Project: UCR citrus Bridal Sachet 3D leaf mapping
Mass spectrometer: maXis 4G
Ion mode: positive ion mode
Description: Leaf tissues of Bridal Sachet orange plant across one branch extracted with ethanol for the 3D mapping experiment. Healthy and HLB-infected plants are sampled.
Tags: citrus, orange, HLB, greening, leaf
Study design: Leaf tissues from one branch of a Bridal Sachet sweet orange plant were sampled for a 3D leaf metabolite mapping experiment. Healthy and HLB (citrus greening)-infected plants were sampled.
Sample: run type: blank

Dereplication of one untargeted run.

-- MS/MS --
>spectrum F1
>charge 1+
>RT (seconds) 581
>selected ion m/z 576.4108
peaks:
89.059|78 <C4H9O2+>
99.080|15 <C6H11O+>
109.062|12
121.067|51
131.001|18
131.076|15
133.087|114
147.084|42
163.109|13
164.113|14
165.092|42
171.066|43 <C8H11O4+>
177.114|61
191.107|16 <C12H15O2+>
193.125|13
209.118|18 <C12H17O3+>
219.142|13
221.138|27 <C10H21O5+>
223.150|16
233.188|199
234.187|19
259.216|15
277.218|104
278.227|28
315.196|20 <C20H27O3+>
327.198|13 <C14H31O8+>
359.205|13 <C18H31O7+>
365.267|13
423.270|13
447.264|15
528.006|14
559.383|296 <C30H55O9+ (NH3 lost)>
560.387|52
560.551|15
561.396|19
576.409|999 <C30H58NO9+ precursor>
Interpretation: Composition C30H58NO9+; not identified further. Likely class: Benzene and substituted derivatives. Estimated probability 1.00.

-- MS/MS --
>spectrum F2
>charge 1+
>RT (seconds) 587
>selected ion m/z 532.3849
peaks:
89.060|166
93.068|27 <C7H9+>
113.130|18
121.064|98 <C8H9O+>
133.087|165
147.080|59 <C10H11O+>
150.068|16
163.119|21
165.091|52
177.113|42
193.111|19
210.121|28
221.136|32
222.979|19
233.192|182
234.191|38
259.203|29 <C18H27O+>
265.167|22
271.154|18 <C14H23O5+>
275.219|21 <C15H31O4+>
277.218|251
278.223|21
312.963|17
398.893|17
403.229|106 <C20H35O8+>
463.249|17
465.259|21
470.337|21
471.317|18
499.230|18
510.142|19
515.358|396 <C28H51O8+ (NH3 lost)>
515.436|19
516.363|54
517.375|48
532.385|999 <C28H54NO8+ precursor>
Interpretation: Composition C28H54NO8+; not identified further. Likely class: Benzene and substituted derivatives. Estimated probability 1.00.

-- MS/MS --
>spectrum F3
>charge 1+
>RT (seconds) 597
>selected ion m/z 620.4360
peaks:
87.042|10
89.060|78 <C4H9O2+>
121.068|61
131.071|26 <C6H11O3+>
133.085|119
134.089|16
147.083|23
149.097|44
158.969|15
159.116|14 <C12H15+>
165.092|53
167.107|20 <C10H15O2+>
171.060|13
175.092|10
177.115|50
178.113|15
191.102|12
211.102|11
221.139|32 <C10H21O5+>
232.184|10
233.190|138
234.196|21
238.922|11
255.176|12
277.215|88
279.122|10
303.232|13 <C20H31O2+>
321.236|14
365.290|16 <C19H41O6+>
391.188|10
491.287|24 <C24H43O10+>
553.301|14
603.409|271 <C32H59O10+ (NH3 lost)>
604.406|74 <C31H58NO10+ (CH4 lost)>
605.413|29
620.436|999 <C32H62NO10+ precursor>
Interpretation: Composition C32H62NO10+; not identified further. Likely class: Benzene and substituted derivatives. Estimated probability 0.99.

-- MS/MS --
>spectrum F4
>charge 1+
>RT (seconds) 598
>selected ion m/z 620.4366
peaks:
87.042|34
89.059|184 <C4H9O2+>
121.063|51 <C8H9O+>
122.065|14
133.087|201
135.079|19 <C9H11O+>
135.117|14 <C10H15+>
147.081|46 <C10H11O+>
149.102|27
163.112|24 <C11H15O+>
165.090|71
175.103|15
177.110|59
199.095|26 <C10H15O4+>
208.141|14
209.119|18
231.158|18 <C12H23O4+>
233.190|189
234.193|20
255.046|15
271.160|15
277.217|161
278.219|48
303.233|31 <C20H31O2+>
315.184|14
359.208|16 <C18H31O7+>
391.187|20
447.264|19
491.274|29
492.298|18
529.748|14
603.410|223 <C32H59O10+ (NH3 lost)>
604.410|62
605.423|14
618.332|23
620.435|999 <C32H62NO10+ precursor>
Interpretation: Composition C32H62NO10+; not identified further. Likely class: Benzene and substituted derivatives. Estimated probability 0.99.

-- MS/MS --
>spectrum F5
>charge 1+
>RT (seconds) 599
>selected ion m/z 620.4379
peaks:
89.058|74 <C4H9O2+>
90.065|13
121.066|23
131.095|11
133.088|105
135.081|12 <C9H11O+>
147.080|16 <C10H11O+>
149.094|14
150.099|14
163.114|12
165.093|34
175.115|12
177.113|55 <C8H17O4+>
209.117|32 <C12H17O3+>
212.132|10
213.125|10 <C15H17O+>
223.161|13
233.191|123
234.195|38
235.134|11
259.210|12
265.142|11 <C15H21O4+>
275.232|10
277.213|95
321.249|30
327.979|10
388.872|11
491.286|22 <C24H43O10+>
513.275|11
530.788|11
551.292|11
563.208|15
603.414|210 <C32H59O10+ (NH3 lost)>
604.410|42
615.385|14
620.437|999 <C32H62NO10+ precursor>
Interpretation: Composition C32H62NO10+; not identified further. Likely class: Benzene and substituted derivatives. Estimated probability 0.99.

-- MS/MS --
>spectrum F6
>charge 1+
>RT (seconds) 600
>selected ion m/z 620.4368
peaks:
87.044|36 <C4H7O2+>
89.058|123 <C4H9O2+>
117.091|12 <C6H13O2+>
119.086|29 <C9H11+>
121.065|45 <C8H9O+>
123.082|11
131.072|27
133.086|78
147.085|19
149.101|14
163.102|15
165.090|13
167.114|15
177.111|26 <C8H17O4+>
191.108|23
199.093|12
207.137|12 <C13H19O2+>
209.118|22 <C12H17O3+>
221.141|11
228.910|11
233.194|110
234.209|22
255.162|14
259.216|19
262.221|10
277.217|97
278.215|41
347.168|13 <C16H27O8+>
356.893|12
363.906|11
365.269|12
491.283|21 <C24H43O10+>
603.412|181 <C32H59O10+ (NH3 lost)>
604.404|54 <C31H58NO10+ (CH4 lost)>
617.784|13
620.439|999 <C32H62NO10+ precursor>
Interpretation: Composition C32H62NO10+; not identified further. Likely class: Benzene and substituted derivatives. Estimated probability 0.99.

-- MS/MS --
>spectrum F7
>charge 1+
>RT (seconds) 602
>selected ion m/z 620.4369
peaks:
87.043|46 <C4H7O2+>
89.060|142 <C4H9O2+>
90.066|12
119.046|14
119.086|12 <C9H11+>
121.064|43 <C8H9O+>
133.088|241
147.076|13
149.096|13 <C10H13O+>
163.116|26
165.094|43
172.074|22 <C11H10NO+>
177.116|48
191.104|15
209.126|16
214.990|12
217.120|13 <C14H17O2+>
218.079|29 <C12H12NO3+>
233.190|247
234.197|43
265.160|22 <C19H21O+>
277.217|171
278.178|13
278.221|32
315.179|19 <C16H27O6+>
361.220|13 <C18H33O7+>
405.263|12
491.278|26
492.309|14
513.264|14
571.928|15
603.413|233 <C32H59O10+ (NH3 lost)>
604.411|30
605.415|40
607.896|14
620.437|999 <C32H62NO10+ precursor>
Interpretation: Composition C32H62NO10+; not identified further. Likely class: Benzene and substituted derivatives. Estimated probability 0.99.

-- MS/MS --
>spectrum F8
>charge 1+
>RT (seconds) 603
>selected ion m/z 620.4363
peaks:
89.059|115 <C4H9O2+>
121.066|19
123.080|14 <C8H11O+>
131.069|17 <C6H11O3+>
133.088|110
134.089|9
147.079|43 <C10H11O+>
148.089|17
150.073|12
165.067|17
165.093|82
166.092|16
176.810|10
177.109|40
178.114|11
199.090|15
217.177|18 <C12H25O3+>
233.192|140
253.138|15
271.152|11 <C14H23O5+>
274.886|10
277.215|153
278.222|47
321.239|10 <C20H33O3+>
322.253|12 <C23H32N+>
409.290|9
423.225|10
435.275|10
547.258|9
592.394|10
603.407|204 <C32H59O10+ (NH3 lost)>
604.412|46
605.099|11
618.357|11
618.846|10
620.435|999 <C32H62NO10+ precursor>
Interpretation: Composition C32H62NO10+; not identified further. Likely class: Benzene and substituted derivatives. Estimated probability 0.99.

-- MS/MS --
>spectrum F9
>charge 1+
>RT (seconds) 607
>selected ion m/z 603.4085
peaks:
89.062|114
121.063|244
133.084|343
135.101|130 <C6H15O3+>
147.083|65
177.112|484 <C8H17O4+>
205.097|76
221.137|46 <C10H21O5+>
233.190|435
234.194|72
278.214|72
280.138|88
283.174|61 <C12H27O7+>
303.231|111 <C20H31O2+>
321.244|76 <C20H33O3+>
323.181|84
363.258|84
365.282|130
412.240|72
420.018|65
455.297|95 <C25H43O7+>
478.681|122
491.304|149
513.262|50
524.787|69
589.406|65
603.408|999 <C32H59O10+ precursor>
Interpretation: Composition C32H59O10+; not identified further. This ion alone may not settle the call. Estimated probability 0.96.

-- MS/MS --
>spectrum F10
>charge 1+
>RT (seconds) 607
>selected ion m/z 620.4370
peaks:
87.045|9
89.061|115 <C4H9O2+>
113.134|9
121.067|40
123.080|11 <C8H11O+>
133.087|153
134.095|12
147.084|15
149.094|11
150.067|15
165.092|48
167.108|17
173.097|9
175.099|10
177.114|40
191.106|15 <C12H15O2+>
199.114|10
209.114|20
211.131|10 <C12H19O3+>
233.192|96
234.195|29
275.232|11
277.216|108
278.226|12
303.150|15
303.240|11
309.187|20 <C14H29O7+>
321.251|32
491.286|12 <C24H43O10+>
585.395|13 <C32H57O9+ (H2O + NH3 lost)>
603.410|184 <C32H59O10+ (NH3 lost)>
603.580|11
604.414|79
605.409|16
618.377|10
620.435|999 <C32H62NO10+ precursor>
Interpretation: Composition C32H62NO10+; not identified further. Estimated probability 0.99.

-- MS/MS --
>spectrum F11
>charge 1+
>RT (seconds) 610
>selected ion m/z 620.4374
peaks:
89.060|107 <C4H9O2+>
119.086|10 <C9H11+>
121.068|14
133.086|93
135.118|15 <C10H15+>
147.082|43
149.109|9
165.093|63
177.123|20
178.119|18
191.111|13
194.101|12 <C7H16NO5+>
209.115|41 <C12H17O3+>
233.190|191
234.200|15
236.137|9
236.902|9
243.116|10 <C19H15+>
259.206|19 <C18H27O+>
275.202|9 <C18H27O2+>
277.217|105
278.223|24
297.169|14 <C16H25O5+>
303.233|11 <C20H31O2+>
321.247|42
359.205|9 <C18H31O7+>
475.775|10
491.300|18
603.413|169 <C32H59O10+ (NH3 lost)>
604.337|9
604.413|102
605.111|13
611.218|12
612.177|10
618.431|13
620.438|999 <C32H62NO10+ precursor>
Interpretation: Composition C32H62NO10+; not identified further. Likely class: Benzene and substituted derivatives. Estimated probability 0.99.

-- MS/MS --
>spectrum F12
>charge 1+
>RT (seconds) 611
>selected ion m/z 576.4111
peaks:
87.045|18 <C4H7O2+>
89.059|122 <C4H9O2+>
107.071|13
121.063|37 <C8H9O+>
122.069|27
131.072|37
133.087|96
147.081|19 <C10H11O+>
150.100|18
165.093|69
167.117|13
177.113|67
209.118|39 <C12H17O3+>
211.134|18
221.142|25
233.192|145
234.197|34
253.139|24
255.829|14
263.153|15
275.205|12
277.217|128
278.220|34
279.231|21 <C18H31O2+>
309.194|15
321.245|27
331.172|30 <C16H27O7+>
334.944|13
447.258|54 <C22H39O9+>
454.820|13
541.371|12
559.383|366 <C30H55O9+ (NH3 lost)>
560.384|81
560.432|14
561.392|18
576.411|999 <C30H58NO9+ precursor>
Interpretation: Composition C30H58NO9+; not identified further. Likely class: Benzene and substituted derivatives. Estimated probability 0.99.

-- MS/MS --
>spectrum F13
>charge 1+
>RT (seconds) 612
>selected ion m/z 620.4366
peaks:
81.032|13 <C5H5O+>
87.044|35 <C4H7O2+>
89.060|167 <C4H9O2+>
107.073|10
119.086|16 <C9H11+>
121.066|85
131.069|18 <C6H11O3+>
133.086|146
134.089|23
147.081|34 <C10H11O+>
159.109|15
163.116|13
165.092|87
175.099|15
177.117|58
191.110|11
209.118|30 <C12H17O3+>
221.139|20 <C10H21O5+>
231.178|29
233.190|130
234.196|30
247.207|23
257.135|10
277.215|180
278.214|12
280.169|10
321.255|18 <C24H33+>
327.219|10
353.216|14 <C16H33O8+>
365.267|17
447.253|10 <C22H39O9+>
491.292|11
558.757|10
603.412|253 <C32H59O10+ (NH3 lost)>
604.408|63 <C31H58NO10+ (CH4 lost)>
620.437|999 <C32H62NO10+ precursor>
Interpretation: Composition C32H62NO10+; not identified further. Estimated probability 0.97.

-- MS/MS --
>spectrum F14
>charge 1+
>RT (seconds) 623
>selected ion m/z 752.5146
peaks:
87.046|45
89.061|254 <C4H9O2+>
91.057|26
115.065|20
119.085|21 <C9H11+>
121.063|23 <C8H9O+>
133.059|22
133.083|190
135.093|25
147.058|30
147.084|58
148.085|22
149.097|46
165.092|81
167.108|20 <C10H15O2+>
175.097|48 <C8H15O4+>
175.123|20
177.105|34
177.125|20
187.150|20
193.122|38 <C12H17O2+>
211.133|27 <C12H19O3+>
221.141|22
233.191|218
234.192|23
247.213|20
259.208|68
277.081|26
277.214|102
279.220|33
347.811|21
660.294|32
735.489|95 <C38H71O13+ (NH3 lost)>
736.443|25
737.428|25
752.516|999 <C38H74NO13+ precursor>
Interpretation: C38H74NO13+; most likely C38H70O13 as [M+NH4]+. No structure assigned. Estimated probability 0.93.
Ranked candidates for C38H70O13 [M+NH4]+: 55% CC(C)(C)CC(C)(C)c1ccc(OCCOCCOCCOCCOCCOCCOCCOCCOCCOCCOCCOCCO)cc1; 8% CCCCCCCCc1ccc(OCCOCCOCCOCCOCCOCCOCCOCCOCCOCCOCCOCCO)cc1; 37% none of these

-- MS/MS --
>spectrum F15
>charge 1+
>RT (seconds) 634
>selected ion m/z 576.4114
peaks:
89.059|69 <C4H9O2+>
91.054|11 <C7H7+>
107.070|8
113.140|9
121.065|48 <C8H9O+>
133.085|104
134.090|14
147.071|9
148.087|10
150.063|8
150.108|9
157.047|9
159.120|16
165.092|30
175.097|11
177.114|57
178.122|9
209.120|9
210.119|13
221.134|12
233.190|142
234.191|15
247.199|8
253.148|13
271.155|10
277.217|145
278.217|20
284.255|8
303.233|9
321.241|38
341.010|8
447.264|33
559.386|267 <C30H55O9+ (NH3 lost)>
560.389|52
561.388|18
576.410|999 <C30H58NO9+ precursor>
Interpretation: Composition C30H58NO9+; not identified further. Likely class: Benzene and substituted derivatives. Estimated probability 1.00.

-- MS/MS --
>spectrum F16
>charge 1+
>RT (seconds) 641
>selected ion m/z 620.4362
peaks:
87.045|32
89.060|68 <C4H9O2+>
121.065|34 <C8H9O+>
123.082|14
131.070|23 <C6H11O3+>
133.086|99
135.080|14 <C9H11O+>
147.081|48 <C10H11O+>
149.098|8
150.067|16
165.089|36
175.094|9 <C8H15O4+>
177.114|46
199.094|12 <C10H15O4+>
207.136|14 <C13H19O2+>
209.117|17 <C12H17O3+>
211.125|15
221.144|18
222.137|10
233.192|110
234.141|10
234.195|13
275.246|8
277.217|137
278.220|21
279.219|12
321.253|17 <C24H33+>
327.196|8
359.199|12
491.277|20
492.287|10
549.252|9
603.411|218 <C32H59O10+ (NH3 lost)>
604.412|53
605.417|31
620.435|999 <C32H62NO10+ precursor>
Interpretation: Composition C32H62NO10+; not identified further. Likely class: Benzene and substituted derivatives. Estimated probability 0.99.

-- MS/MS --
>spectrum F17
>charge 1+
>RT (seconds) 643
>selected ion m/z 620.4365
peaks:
89.060|105 <C4H9O2+>
121.065|36 <C8H9O+>
133.085|76
134.088|12
147.080|14 <C10H11O+>
150.097|7
151.113|8
165.090|37
167.101|11
175.098|13
177.112|49 <C8H17O4+>
178.124|14
209.121|18
211.130|8
221.149|7
233.190|89
234.189|25
235.031|8
259.204|20 <C18H27O+>
265.165|11 <C12H25O6+>
277.216|60
278.215|16
279.158|14 <C16H23O4+>
287.969|7
321.244|12
322.243|11
341.203|8
375.197|9 <C18H31O8+>
471.326|10 <C26H47O7+>
491.287|11 <C24H43O10+>
492.293|15
603.410|218 <C32H59O10+ (NH3 lost)>
604.408|58 <C31H58NO10+ (CH4 lost)>
605.356|10
605.433|15
620.436|999 <C32H62NO10+ precursor>
Interpretation: Composition C32H62NO10+; not identified further. Likely class: Benzene and substituted derivatives. Estimated probability 0.99.

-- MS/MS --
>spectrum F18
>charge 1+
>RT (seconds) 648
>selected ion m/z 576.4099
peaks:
87.043|10
89.059|61 <C4H9O2+>
121.065|27 <C8H9O+>
133.087|81
147.081|27 <C10H11O+>
165.090|23
177.113|40 <C8H17O4+>
191.104|14 <C12H15O2+>
193.123|8
221.139|9
233.192|65
234.191|15
253.141|10
259.208|6
277.216|79
278.218|10
279.221|6
321.243|25
359.225|11
447.257|34 <C22H39O9+>
448.259|13
515.355|7
559.384|299 <C30H55O9+ (NH3 lost)>
560.390|62
561.389|18
576.410|999 <C30H58NO9+ precursor>
Interpretation: Composition C30H58NO9+; not identified further. Likely class: Benzene and substituted derivatives. Estimated probability 1.00.
